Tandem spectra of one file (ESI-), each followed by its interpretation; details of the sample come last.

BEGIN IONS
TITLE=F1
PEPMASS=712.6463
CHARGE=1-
116.928 295
255.234 141 C16H31O2-
267.233 349 C17H31O2-
366.374 121 C24H48NO-
367.358 273 C24H47O2-
374.288 95
408.385 106 C26H50NO2-
410.401 733 C26H52NO2-
411.404 72
422.399 636 C27H52NO2-
630.618 166 C42H80NO2- loss of CH6O4
648.624 118
666.640 999 C42H84NO4- loss of CH2O2
667.642 64
END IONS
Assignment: Composition C43H86NO6-; not identified further. Class: Sphingolipids. RT = 435 s Energy setting: 30.

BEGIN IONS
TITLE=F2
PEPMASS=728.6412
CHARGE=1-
255.233 70 C16H31O2-
267.233 39
337.350 35
382.370 42 C24H48NO2-
383.353 210 C24H47O3-
426.396 142 C26H52NO3-
438.395 123 C27H52NO3-
664.627 35
682.635 999 C42H84NO5- loss of CH2O2
683.639 79
END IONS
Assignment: Composition C43H86NO7-; not identified further. Class: Sphingolipids. RT = 420 s Energy setting: 30.

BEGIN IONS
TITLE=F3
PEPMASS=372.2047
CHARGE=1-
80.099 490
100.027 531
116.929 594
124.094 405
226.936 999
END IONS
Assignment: Not annotated. RT = 420 s Energy setting: 30.

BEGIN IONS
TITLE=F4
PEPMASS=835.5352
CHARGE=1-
152.996 180 C3H6O5P-
223.002 140 C6H8O7P-
241.012 530 C6H10O8P-
255.233 573 C16H31O2-
259.023 44 C6H12O9P-
281.249 578 C18H33O2-
283.265 39 C18H35O2-
297.039 96 C9H14O9P-
315.052 37 C16H11O7-
391.226 262 C19H36O6P-
417.244 40 C28H33O3-
553.279 247 C25H46O11P-
571.291 61
835.536 999 C43H80O13P- precursor
END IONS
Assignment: PI 16:0_18:1, C43H81O13P, [M-H]-; phosphatidylinositol by its class-specific fragments. RT = 437 s Energy setting: 30.

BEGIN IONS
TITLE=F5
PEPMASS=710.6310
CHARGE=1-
78.959 85
265.217 107 C17H29O2-
267.233 223 C17H31O2-
364.359 82 C24H46NO-
365.344 101 C24H45O2-
408.383 448
410.399 217
420.384 259 C27H50NO2-
422.400 147 C27H52NO2-
628.607 196
652.346 230
653.344 145
664.625 999 C42H82NO4- loss of CH2O2
665.629 82
END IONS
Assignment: Composition C43H84NO6-; not identified further. Class: Sphingolipids. RT = 427 s Energy setting: 30.

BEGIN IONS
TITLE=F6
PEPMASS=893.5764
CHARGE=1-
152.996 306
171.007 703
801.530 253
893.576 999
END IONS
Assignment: No confident match or formula. RT = 440 s Energy setting: 30.

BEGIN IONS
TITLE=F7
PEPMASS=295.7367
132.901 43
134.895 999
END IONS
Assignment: No annotation. RT = 446 s Energy setting: 30.

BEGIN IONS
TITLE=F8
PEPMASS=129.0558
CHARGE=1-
44.998 162 CHO2- loss of C5H8O
57.035 123 C3H5O- loss of C3H4O2
73.030 71 C3H5O2- loss of C3H4O
83.931 77
84.939 302
85.030 999 C4H5O2- loss of C2H4O
85.947 512
88.041 35
101.024 247 C4H5O3- loss of C2H4
101.942 48
111.009 34
129.056 329 C6H9O3- precursor
END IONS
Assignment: Composition C6H9O3-; not identified further. RT = 454 s Energy setting: 30.

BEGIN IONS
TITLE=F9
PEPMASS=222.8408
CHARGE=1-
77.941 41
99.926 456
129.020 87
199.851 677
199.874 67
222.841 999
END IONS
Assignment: Unassigned. RT = 423 s Energy setting: 30.

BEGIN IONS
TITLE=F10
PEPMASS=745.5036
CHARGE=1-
152.996 172 C3H6O5P-
171.007 44 C3H8O6P-
227.202 57 C14H27O2-
253.218 109
255.233 999 C16H31O2-
256.238 38
279.233 756 C18H31O2-
280.237 38
281.249 189 C18H33O2-
282.253 34
283.265 89 C18H35O2-
284.268 51
709.657 32
745.509 122 C40H74O10P- precursor
END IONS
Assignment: Lipid: PG 16:0_18:2 (C40H75O10P, [M-H]-). Chain lengths come from the fragments; sn-positions and double-bond positions are open. RT = 437 s Energy setting: 30.

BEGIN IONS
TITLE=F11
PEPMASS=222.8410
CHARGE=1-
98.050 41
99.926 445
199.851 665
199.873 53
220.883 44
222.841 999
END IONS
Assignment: Unknown. RT = 428 s Energy setting: 30.

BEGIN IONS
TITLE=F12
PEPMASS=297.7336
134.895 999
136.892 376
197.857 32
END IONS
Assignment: No annotation. RT = 446 s Energy setting: 30.

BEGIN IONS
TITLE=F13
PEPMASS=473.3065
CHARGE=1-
90.943 6
149.098 10 C10H13O-
311.201 77 C21H27O2-
323.204 34
473.306 999 C32H41O3- precursor
END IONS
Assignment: C32H41O3-; most likely C32H42O3 as [M-H]-. No structure assigned. Class: Benzene and substituted derivatives. RT = 425 s Energy setting: 30.
Structure candidates for C32H42O3 [M-H]-, most likely first: CC(C)(C)c1ccc(O)c(Cc2cc(C(C)(C)C)cc(Cc3cc(C(C)(C)C)ccc3O)c2O)c1, p=0.49; CC(C)(C)c1ccc(Cc2cc(C(C)(C)C)cc(Cc3ccc(C(C)(C)C)cc3O)c2O)c(O)c1, p=0.09; none of these, p=0.42

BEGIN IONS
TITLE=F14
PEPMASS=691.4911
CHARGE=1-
152.996 141 C3H6O5P-
213.187 61 C13H25O2-
227.202 118 C14H27O2-
241.217 610 C15H29O2-
255.233 999 C16H31O2-
256.237 100
361.215 34 C18H34O5P-
449.269 36
453.263 46
467.280 36
661.359 85
691.499 173 C37H72O9P- precursor
END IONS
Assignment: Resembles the [M-H]- spectrum of PG O-30:1 (m/z 677.4763); the precursor differs by +CH2. (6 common, 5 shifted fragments) Ion C37H72O9P-, neutral C37H73O9P. The scaffold is a hypothesis. RT = 435 s Energy setting: 30.

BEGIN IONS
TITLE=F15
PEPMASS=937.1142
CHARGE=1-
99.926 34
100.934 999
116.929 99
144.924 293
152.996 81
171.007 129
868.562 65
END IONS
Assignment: Unassigned. RT = 433 s Energy setting: 30.

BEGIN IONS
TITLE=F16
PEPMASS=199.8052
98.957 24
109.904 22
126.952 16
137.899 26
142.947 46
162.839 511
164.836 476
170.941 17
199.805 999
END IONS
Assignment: Not annotated. RT = 471 s Energy setting: 30.

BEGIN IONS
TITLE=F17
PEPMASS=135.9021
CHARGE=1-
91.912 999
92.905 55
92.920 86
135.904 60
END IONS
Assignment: Not annotated. RT = 470 s Energy setting: 30.

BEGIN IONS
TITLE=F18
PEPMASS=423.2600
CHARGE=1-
89.024 999 C3H5O3-
205.160 290 C14H21O-
END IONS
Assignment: Level 4: C20H39O9-. RT = 420 s Energy setting: 30.

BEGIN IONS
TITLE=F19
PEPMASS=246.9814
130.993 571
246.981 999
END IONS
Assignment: Unknown. RT = 431 s Energy setting: 30.

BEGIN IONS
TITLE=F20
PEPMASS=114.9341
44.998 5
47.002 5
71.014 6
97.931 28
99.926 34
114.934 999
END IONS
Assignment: Unassigned. RT = 430 s Energy setting: 30.

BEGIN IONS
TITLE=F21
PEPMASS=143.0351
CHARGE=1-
71.014 715 C3H3O2- loss of C3H4O2
71.050 214 C4H7O- loss of C2O3
85.030 519 C4H5O2- loss of C2H2O2
87.009 221 C3H3O3- loss of C3H4O
87.045 181 C4H7O2- loss of C2O2
97.030 212 C5H5O2- loss of CH2O2
98.955 238
99.045 378 C5H7O2- loss of CO2
99.945 339
114.952 170
125.024 191 C6H5O3- loss of H2O
125.873 643
125.899 193
143.035 999 C6H7O4- precursor
END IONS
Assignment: Composition C6H7O4-; not identified further. RT = 474 s Energy setting: 30.

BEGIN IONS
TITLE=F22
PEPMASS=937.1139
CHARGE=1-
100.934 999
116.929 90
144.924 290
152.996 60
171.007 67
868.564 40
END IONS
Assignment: No annotation. RT = 424 s Energy setting: 30.

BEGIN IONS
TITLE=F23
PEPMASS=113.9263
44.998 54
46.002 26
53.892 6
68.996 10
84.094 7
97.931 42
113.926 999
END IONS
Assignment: Not annotated. RT = 425 s Energy setting: 30.

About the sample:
Source: Lacticaseibacillus casei
MS platform: Thermo Orbitrap Exploris 120
Treatment: hydrogen peroxide oxidative stress
Material: bacterial cells
Dose: 1.5 mM
Medium: MRS
Method: negative ion mode, reversed phase
Genotype: evolved strain
Time: 2 hours
Title: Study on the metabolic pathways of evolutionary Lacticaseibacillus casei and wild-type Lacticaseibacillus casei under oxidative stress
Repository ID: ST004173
